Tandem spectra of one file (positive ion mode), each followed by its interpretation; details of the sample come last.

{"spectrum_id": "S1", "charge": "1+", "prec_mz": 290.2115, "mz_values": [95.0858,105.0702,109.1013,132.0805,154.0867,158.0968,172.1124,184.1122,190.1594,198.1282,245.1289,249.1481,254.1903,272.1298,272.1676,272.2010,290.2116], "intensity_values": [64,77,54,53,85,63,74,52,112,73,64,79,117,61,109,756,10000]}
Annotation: Ion formula C18H28NO2+; adduct and structure open. Confidence 0.99. RT = 5.3 min.
Peaks:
95.0858 C7H11+
105.0702 C8H9+
109.1013 C8H13+
132.0805 C9H10N+
154.0867 C8H12NO2+
158.0968 C11H12N+
172.1124 C12H14N+
190.1594 C13H20N+
254.1903 C18H24N+ (loss of 2 H2O)
272.2010 C18H26NO+ (loss of H2O)
290.2116 precursor

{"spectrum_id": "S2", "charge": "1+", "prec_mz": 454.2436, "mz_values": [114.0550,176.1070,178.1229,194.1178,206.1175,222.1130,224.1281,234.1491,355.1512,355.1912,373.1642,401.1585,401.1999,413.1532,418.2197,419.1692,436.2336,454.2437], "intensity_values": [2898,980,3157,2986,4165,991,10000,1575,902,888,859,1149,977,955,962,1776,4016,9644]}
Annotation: Ion formula C23H36NO8+; adduct and structure open. Confidence 0.93. RT = 5.1 min.
Peaks:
114.0550 C5H8NO2+
176.1070 C11H14NO+
178.1229 C11H16NO+
194.1178 C11H16NO2+
206.1175 C12H16NO2+
222.1130 C12H16NO3+
224.1281 C12H18NO3+
234.1491 C14H20NO2+
355.1912 C22H27O4+ (loss of CH9NO4)
373.1642 C21H25O6+ (loss of C2H11NO2)
436.2336 C23H34NO7+ (loss of H2O)
454.2437 precursor

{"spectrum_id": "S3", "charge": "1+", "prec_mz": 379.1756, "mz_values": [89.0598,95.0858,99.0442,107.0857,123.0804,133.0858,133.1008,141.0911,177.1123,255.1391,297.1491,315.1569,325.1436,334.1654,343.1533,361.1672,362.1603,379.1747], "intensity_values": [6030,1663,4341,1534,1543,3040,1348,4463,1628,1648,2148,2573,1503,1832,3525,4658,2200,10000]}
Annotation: C20H27O7+; most likely C20H26O7 as [M+H]+. No structure assigned. Confidence 0.97. RT = 5.1 min.
Peaks:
89.0598 C4H9O2+
95.0858 C7H11+
99.0442 C5H7O2+
107.0857 C8H11+
123.0804 C8H11O+
133.0858 C6H13O3+
133.1008 C10H13+
141.0911 C8H13O2+
177.1123 C8H17O4+
255.1391 C17H19O2+
297.1491 C19H21O3+ (loss of CH6O4)
325.1436 C20H21O4+ (loss of 3 H2O)
343.1533 C20H23O5+ (loss of 2 H2O)
379.1747 precursor

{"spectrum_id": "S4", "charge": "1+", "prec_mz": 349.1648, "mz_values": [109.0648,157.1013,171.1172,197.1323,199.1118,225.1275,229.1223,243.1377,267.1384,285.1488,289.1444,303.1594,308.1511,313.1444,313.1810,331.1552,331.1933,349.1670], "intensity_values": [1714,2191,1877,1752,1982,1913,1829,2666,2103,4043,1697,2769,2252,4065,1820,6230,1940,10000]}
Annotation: No annotation. RT = 5.3 min

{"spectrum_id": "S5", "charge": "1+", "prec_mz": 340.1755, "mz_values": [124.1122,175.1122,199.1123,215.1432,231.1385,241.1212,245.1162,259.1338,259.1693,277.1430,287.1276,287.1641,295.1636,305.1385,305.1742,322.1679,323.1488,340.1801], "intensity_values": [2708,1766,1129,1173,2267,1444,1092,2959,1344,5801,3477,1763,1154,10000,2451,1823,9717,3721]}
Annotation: Ion formula C17H26NO6+; adduct and structure open. Confidence 1.00. RT = 5.1 min.
Peaks:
175.1122 C12H15O+
199.1123 C14H15O+
215.1432 C15H19O+
231.1385 C15H19O2+
259.1338 C16H19O3+ (loss of CH7NO3)
277.1430 C16H21O4+ (loss of CH5NO2)
287.1276 C17H19O4+ (loss of 2 H2O + NH3)
305.1385 C17H21O5+ (loss of H2O + NH3)
323.1488 C17H23O6+ (loss of NH3)

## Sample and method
Source given for the study: environmental samples
MS platform: Q Exactive
Study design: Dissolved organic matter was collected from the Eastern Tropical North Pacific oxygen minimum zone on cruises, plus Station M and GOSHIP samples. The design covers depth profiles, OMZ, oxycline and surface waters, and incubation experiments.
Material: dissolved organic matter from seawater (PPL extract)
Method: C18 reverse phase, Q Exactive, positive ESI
Extract: solid phase extraction (PPL), methanol
Study: Lab ETNP 2017 and 2018
Keywords: DOM, marine metabolomes
Accession: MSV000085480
